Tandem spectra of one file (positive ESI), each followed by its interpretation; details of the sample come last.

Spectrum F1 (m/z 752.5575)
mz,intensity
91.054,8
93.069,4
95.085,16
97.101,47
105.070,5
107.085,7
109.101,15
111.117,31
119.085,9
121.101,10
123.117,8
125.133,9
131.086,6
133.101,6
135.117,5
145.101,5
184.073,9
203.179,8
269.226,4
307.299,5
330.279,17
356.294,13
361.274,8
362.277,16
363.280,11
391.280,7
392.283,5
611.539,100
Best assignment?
Ion formula C43H79NO7P+; adduct and structure open. Likely class: Glycerophospholipids. It comes off at 1240 s.
Assigned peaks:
- 91.054 C7H7+
- 93.069 C7H9+
- 95.085 C7H11+
- 97.101 C7H13+
- 105.070 C8H9+
- 107.085 C8H11+
- 109.101 C8H13+
- 111.117 C8H15+
- 119.085 C9H11+
- 121.101 C9H13+
- 123.117 C9H15+
- 125.133 C9H17+
- 131.086 C10H11+
- 133.101 C10H13+
- 135.117 C10H15+
- 145.101 C11H13+
- 184.073 C5H15NO4P+
- 203.179 C15H23+
- 269.226 C20H29+
- 307.299 C21H39O+
- 330.279 C22H36NO+
- 356.294 C24H38NO+
- 361.274 C23H37O3+
- 611.539 C41H71O3+ (C2H8NO4P lost)

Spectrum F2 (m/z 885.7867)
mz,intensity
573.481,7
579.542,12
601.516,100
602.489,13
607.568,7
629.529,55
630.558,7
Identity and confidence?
Ion formula probably C55H106NaO6+. It comes off at 1760 s.
Assigned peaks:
- 601.516 C37H70NaO4+

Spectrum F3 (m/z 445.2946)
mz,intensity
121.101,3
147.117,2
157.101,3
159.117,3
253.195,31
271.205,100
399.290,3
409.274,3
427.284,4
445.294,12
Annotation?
C27H41O5+; most likely C27H40O5 as [M+H]+. No structure assigned. Likely class: Steroids and steroid derivatives. It comes off at 226 s.
Assigned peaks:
- 253.195 C19H25+ (C8H16O5 lost)
- 271.205 C19H27O+ (C8H14O4 lost)
- 427.284 C27H39O4+ (H2O lost)
- 445.294 C27H41O5+ precursor

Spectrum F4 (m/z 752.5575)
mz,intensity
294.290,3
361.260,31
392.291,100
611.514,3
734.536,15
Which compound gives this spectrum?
Ion formula C43H79NO7P+; adduct and structure open. Likely class: Glycerophospholipids. It comes off at 1312 s.
Assigned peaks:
- 361.260 C22H35NO3+•
- 392.291 C20H43NO4P+

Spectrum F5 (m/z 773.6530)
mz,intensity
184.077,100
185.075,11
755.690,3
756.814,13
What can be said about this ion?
[M+H]+ of SM 39:1;O2, C44H89N2O6P. It comes off at 1372 s.
Assigned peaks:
- 184.077 C12H10NO+

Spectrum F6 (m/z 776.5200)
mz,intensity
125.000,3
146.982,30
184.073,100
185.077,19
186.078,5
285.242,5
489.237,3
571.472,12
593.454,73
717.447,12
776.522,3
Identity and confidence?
Ion formula C42H76NNaO8P+; adduct and structure open. Likely class: Glycerophospholipids. It comes off at 1005 s.
Assigned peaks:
- 146.982 C2H5NaO4P+
- 285.242 C17H33O3+
- 571.472 C37H63O4+
- 717.447 C39H67NaO8P+ (C3H9N lost)
- 776.522 C42H76NNaO8P+ precursor

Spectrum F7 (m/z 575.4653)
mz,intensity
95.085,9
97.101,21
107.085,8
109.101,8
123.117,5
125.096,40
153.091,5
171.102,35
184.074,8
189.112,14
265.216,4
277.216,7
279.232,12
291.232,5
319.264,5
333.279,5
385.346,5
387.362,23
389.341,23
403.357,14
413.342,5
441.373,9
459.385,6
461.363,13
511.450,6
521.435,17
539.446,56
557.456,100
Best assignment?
Ion formula C36H63O5+; adduct and structure open. It comes off at 533 s.
Assigned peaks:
- 95.085 C7H11+
- 97.101 C7H13+
- 107.085 C8H11+
- 109.101 C8H13+
- 123.117 C9H15+
- 125.096 C8H13O+
- 153.091 C9H13O2+
- 171.102 C9H15O3+
- 189.112 C9H17O4+
- 265.216 C17H29O2+
- 277.216 C18H29O2+
- 279.232 C18H31O2+
- 291.232 C19H31O2+
- 333.279 C22H37O2+
- 385.346 C27H45O+ (C9H18O4 lost)
- 387.362 C27H47O+ (C9H16O4 lost)
- 389.341 C26H45O2+ (C10H18O3 lost)
- 403.357 C27H47O2+ (C9H16O3 lost)
- 413.342 C28H45O2+ (C8H18O3 lost)
- 441.373 C30H49O2+ (C6H14O3 lost)
- 459.385 C30H51O3+ (C6H12O2 lost)
- 461.363 C29H49O4+ (C7H14O lost)
- 511.450 C35H59O2+ (CH2O2 + H2O lost)
- 521.435 C36H57O2+ (3 H2O lost)
- 539.446 C36H59O3+ (2 H2O lost)
- 557.456 C36H61O4+ (H2O lost)

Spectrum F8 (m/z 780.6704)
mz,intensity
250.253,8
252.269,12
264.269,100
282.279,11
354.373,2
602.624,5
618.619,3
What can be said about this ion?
Ion formula C47H90NO7+; adduct and structure open. Likely class: Sphingolipids. It comes off at 1441 s.
Assigned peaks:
- 250.253 C17H32N+
- 252.269 C17H34N+
- 264.269 C18H34N+
- 282.279 C18H36NO+
- 602.624 C41H80NO+ (C6H10O6 lost)

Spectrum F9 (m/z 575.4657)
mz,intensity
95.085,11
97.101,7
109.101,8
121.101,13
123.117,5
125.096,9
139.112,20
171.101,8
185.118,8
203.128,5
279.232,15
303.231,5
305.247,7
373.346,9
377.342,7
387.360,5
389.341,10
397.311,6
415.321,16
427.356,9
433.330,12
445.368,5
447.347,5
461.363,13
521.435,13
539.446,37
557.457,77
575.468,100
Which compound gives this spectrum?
Ion formula probably C36H63O5+. It comes off at 447 s.
Assigned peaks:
- 95.085 C7H11+
- 97.101 C7H13+
- 109.101 C8H13+
- 121.101 C9H13+
- 123.117 C9H15+
- 125.096 C8H13O+
- 139.112 C9H15O+
- 171.101 C9H15O3+
- 185.118 C10H17O3+
- 203.128 C10H19O4+
- 279.232 C18H31O2+
- 303.231 C20H31O2+
- 305.247 C20H33O2+
- 373.346 C26H45O+
- 377.342 C25H45O2+ (C11H18O3 lost)
- 389.341 C26H45O2+ (C10H18O3 lost)
- 415.321 C27H43O3+ (C9H20O2 lost)
- 427.356 C29H47O2+ (C7H16O3 lost)
- 433.330 C27H45O4+ (C9H18O lost)
- 445.368 C29H49O3+ (C7H14O2 lost)
- 447.347 C28H47O4+ (C8H16O lost)
- 461.363 C29H49O4+ (C7H14O lost)
- 521.435 C36H57O2+ (3 H2O lost)
- 539.446 C36H59O3+ (2 H2O lost)
- 557.457 C36H61O4+ (H2O lost)
- 575.468 C36H63O5+ precursor

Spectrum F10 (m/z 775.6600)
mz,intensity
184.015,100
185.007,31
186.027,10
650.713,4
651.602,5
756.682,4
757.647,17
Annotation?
Unassigned. It comes off at 1366 s.

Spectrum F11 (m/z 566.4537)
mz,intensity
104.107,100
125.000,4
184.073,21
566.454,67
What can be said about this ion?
Ion formula C30H65NO6P+; adduct and structure open. Likely class: Glycerophospholipids. It comes off at 884 s.
Assigned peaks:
- 104.107 C5H14NO+
- 184.073 C5H15NO4P+
- 566.454 C30H65NO6P+ precursor

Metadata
Species: Homo sapiens
Acquired on: LTQ Velos ETD
Method: LC-MS/MS lipidomics, positive mode
Material: blood plasma
Clinical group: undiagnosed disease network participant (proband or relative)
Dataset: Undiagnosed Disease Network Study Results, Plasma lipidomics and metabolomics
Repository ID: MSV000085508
